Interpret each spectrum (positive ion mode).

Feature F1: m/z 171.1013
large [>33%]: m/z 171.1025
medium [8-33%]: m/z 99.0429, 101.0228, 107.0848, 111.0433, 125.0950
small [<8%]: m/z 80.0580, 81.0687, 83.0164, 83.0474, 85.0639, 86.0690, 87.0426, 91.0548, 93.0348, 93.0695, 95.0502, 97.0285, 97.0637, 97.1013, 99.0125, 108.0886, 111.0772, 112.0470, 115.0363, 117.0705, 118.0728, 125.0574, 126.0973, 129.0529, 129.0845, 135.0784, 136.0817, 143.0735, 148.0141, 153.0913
C9H15O3+; most likely C9H14O3 as [M+H]+. No structure assigned. Confidence 0.93. Eluted at 260 s.
Annotated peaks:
- m/z 85.0639 C5H9O+
- m/z 91.0548 C7H7+
- m/z 93.0695 C7H9+
- m/z 95.0502 C6H7O+
- m/z 97.0285 C5H5O2+
- m/z 97.1013 C7H13+
- m/z 101.0228 C4H5O3+
- m/z 107.0848 C8H11+
- m/z 111.0433 C6H7O2+
- m/z 117.0705 C9H9+
- m/z 153.0913 C9H13O2+
- m/z 171.1025 precursor

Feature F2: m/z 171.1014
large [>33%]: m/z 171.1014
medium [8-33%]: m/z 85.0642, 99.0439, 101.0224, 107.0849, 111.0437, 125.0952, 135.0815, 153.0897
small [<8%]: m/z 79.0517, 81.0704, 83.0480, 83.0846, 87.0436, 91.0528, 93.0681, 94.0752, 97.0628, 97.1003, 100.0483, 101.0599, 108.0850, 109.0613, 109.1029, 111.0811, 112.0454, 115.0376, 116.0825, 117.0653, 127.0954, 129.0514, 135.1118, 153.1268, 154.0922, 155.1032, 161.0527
The ion is C9H15O3+. Confidence 1.00. Eluted at 261 s.
Annotated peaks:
- m/z 81.0704 C6H9+
- m/z 83.0846 C6H11+
- m/z 85.0642 C5H9O+
- m/z 87.0436 C4H7O2+
- m/z 97.1003 C7H13+
- m/z 99.0439 C5H7O2+
- m/z 101.0224 C4H5O3+
- m/z 101.0599 C5H9O2+
- m/z 107.0849 C8H11+
- m/z 111.0437 C6H7O2+
- m/z 111.0811 C7H11O+
- m/z 125.0952 C8H13O+
- m/z 135.0815 C9H11O+
- m/z 171.1014 precursor

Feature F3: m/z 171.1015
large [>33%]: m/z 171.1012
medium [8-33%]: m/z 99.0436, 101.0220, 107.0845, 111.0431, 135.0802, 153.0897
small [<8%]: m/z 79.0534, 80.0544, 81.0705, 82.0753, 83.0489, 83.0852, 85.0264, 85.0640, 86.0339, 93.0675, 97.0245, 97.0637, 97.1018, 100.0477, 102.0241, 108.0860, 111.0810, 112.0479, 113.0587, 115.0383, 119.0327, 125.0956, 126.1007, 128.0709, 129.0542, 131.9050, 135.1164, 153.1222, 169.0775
The ion is C9H15O3+. Confidence 1.00. Eluted at 262 s.
Annotated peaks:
- m/z 79.0534 C6H7+
- m/z 81.0705 C6H9+
- m/z 83.0489 C5H7O+
- m/z 83.0852 C6H11+
- m/z 85.0640 C5H9O+
- m/z 97.1018 C7H13+
- m/z 99.0436 C5H7O2+
- m/z 107.0845 C8H11+
- m/z 111.0431 C6H7O2+
- m/z 111.0810 C7H11O+
- m/z 113.0587 C6H9O2+
- m/z 115.0383 C5H7O3+
- m/z 125.0956 C8H13O+
- m/z 129.0542 C6H9O3+
- m/z 135.0802 C9H11O+
- m/z 171.1012 precursor

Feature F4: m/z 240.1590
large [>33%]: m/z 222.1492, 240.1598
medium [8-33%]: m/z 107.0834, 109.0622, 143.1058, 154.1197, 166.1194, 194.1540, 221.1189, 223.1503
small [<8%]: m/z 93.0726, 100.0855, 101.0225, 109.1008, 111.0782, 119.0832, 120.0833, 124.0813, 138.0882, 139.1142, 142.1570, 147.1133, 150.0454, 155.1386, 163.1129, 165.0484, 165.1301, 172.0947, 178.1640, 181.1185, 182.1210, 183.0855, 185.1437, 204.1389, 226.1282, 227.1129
The ion is C13H22NO3+. Confidence 0.95. Eluted at 275 s.
Annotated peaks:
- m/z 101.0225 C4H5O3+
- m/z 109.1008 C8H13+
- m/z 143.1058 C8H15O2+
- m/z 194.1540 C12H20NO+
- m/z 204.1389 C13H18NO+
- m/z 222.1492 C13H20NO2+
- m/z 240.1598 precursor

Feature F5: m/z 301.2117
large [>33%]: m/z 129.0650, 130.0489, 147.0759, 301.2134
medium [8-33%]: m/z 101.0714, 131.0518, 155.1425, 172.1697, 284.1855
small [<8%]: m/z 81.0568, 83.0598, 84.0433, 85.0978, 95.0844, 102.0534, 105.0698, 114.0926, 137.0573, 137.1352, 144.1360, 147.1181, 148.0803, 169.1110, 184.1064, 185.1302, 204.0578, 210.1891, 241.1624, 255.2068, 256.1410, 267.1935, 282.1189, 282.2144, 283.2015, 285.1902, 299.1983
C15H29N2O4+; most likely C15H28N2O4 as [M+H]+. No structure assigned. Confidence 0.96. Eluted at 277 s.
Possible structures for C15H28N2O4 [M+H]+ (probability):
- Gln-C10:0, CCCCCCCCCC(=O)NC(CCC(N)=O)C(=O)O, p=30%
- none of these, p=70%
Annotated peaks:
- m/z 83.0598 C4H7N2+
- m/z 84.0433 C4H6NO+
- m/z 101.0714 C4H9N2O+
- m/z 129.0650 C5H9N2O2+
- m/z 130.0489 C5H8NO3+
- m/z 147.0759 C5H11N2O3+
- m/z 155.1425 C10H19O+
- m/z 172.1697 C10H22NO+
- m/z 255.2068 C14H27N2O2+
- m/z 283.2015 C15H27N2O3+
- m/z 284.1855 C15H26NO4+
- m/z 301.2134 precursor

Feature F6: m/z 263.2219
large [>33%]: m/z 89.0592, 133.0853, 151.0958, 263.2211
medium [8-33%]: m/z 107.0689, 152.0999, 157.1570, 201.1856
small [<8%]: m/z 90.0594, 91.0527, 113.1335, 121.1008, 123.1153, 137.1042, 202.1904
C14H31O4+; most likely C14H30O4 as [M+H]+. No structure assigned. Confidence 0.97. Eluted at 326 s.
Possible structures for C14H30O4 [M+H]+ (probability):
- 2-[2-(2-octoxyethoxy)ethoxy]ethanol, CCCCCCCCOCCOCCOCCO, p=50%
- 2-[2-[2-(2-ethylhexoxy)ethoxy]ethoxy]ethanol, CCCCC(CC)COCCOCCOCCO, p=4%
- none of these, p=46%
Annotated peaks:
- m/z 113.1335 C8H17+
- m/z 151.0958 C6H15O4+
- m/z 201.1856 C12H25O2+
- m/z 263.2211 precursor

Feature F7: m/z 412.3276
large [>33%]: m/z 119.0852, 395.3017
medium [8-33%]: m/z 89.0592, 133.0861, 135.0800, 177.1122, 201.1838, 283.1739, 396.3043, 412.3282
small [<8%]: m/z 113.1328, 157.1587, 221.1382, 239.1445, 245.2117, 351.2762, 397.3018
C20H46NO7+; most likely C20H42O7 as [M+NH4]+. No structure assigned. Likely class: Organooxygen compounds. Confidence 0.96. Eluted at 332 s.
Possible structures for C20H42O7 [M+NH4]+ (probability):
- CCCCCCCCOCCOCCOCCOCCOCCOCCO, p=47%
- none of these, p=53%
Annotated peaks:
- m/z 89.0592 C4H9O2+
- m/z 119.0852 C9H11+
- m/z 133.0861 C6H13O3+
- m/z 135.0800 C9H11O+
- m/z 157.1587 C10H21O+
- m/z 177.1122 C8H17O4+
- m/z 201.1838 C12H25O2+
- m/z 221.1382 C10H21O5+
- m/z 283.1739 C12H27O7+
- m/z 351.2762 C18H39O6+
- m/z 395.3017 C20H43O7+
- m/z 412.3282 precursor

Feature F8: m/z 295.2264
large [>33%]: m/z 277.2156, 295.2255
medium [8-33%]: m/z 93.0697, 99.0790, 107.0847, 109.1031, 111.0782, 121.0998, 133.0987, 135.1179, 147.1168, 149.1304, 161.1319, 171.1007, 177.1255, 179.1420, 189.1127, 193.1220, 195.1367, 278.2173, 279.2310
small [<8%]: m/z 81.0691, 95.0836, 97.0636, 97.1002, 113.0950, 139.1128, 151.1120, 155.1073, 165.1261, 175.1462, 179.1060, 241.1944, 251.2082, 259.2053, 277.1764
The ion is C18H31O3+. Confidence 1.00. Eluted at 338 s.
Annotated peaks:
- m/z 81.0691 C6H9+
- m/z 93.0697 C7H9+
- m/z 97.1002 C7H13+
- m/z 107.0847 C8H11+
- m/z 113.0950 C7H13O+
- m/z 135.1179 C10H15+
- m/z 139.1128 C9H15O+
- m/z 147.1168 C11H15+
- m/z 151.1120 C10H15O+
- m/z 155.1073 C9H15O2+
- m/z 161.1319 C12H17+
- m/z 171.1007 C9H15O3+
- m/z 179.1060 C11H15O2+
- m/z 179.1420 C12H19O+
- m/z 193.1220 C12H17O2+
- m/z 195.1367 C12H19O2+
- m/z 241.1944 C18H25+
- m/z 259.2053 C18H27O+
- m/z 277.2156 C18H29O2+
- m/z 295.2255 precursor

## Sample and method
Listed for the study as a whole: Homo sapiens, environmental samples
Instrument: maXis
Preparation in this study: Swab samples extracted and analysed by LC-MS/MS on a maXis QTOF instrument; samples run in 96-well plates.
Sample: material: house wall surface
Dataset: Amazon skin and environmental samples
Repository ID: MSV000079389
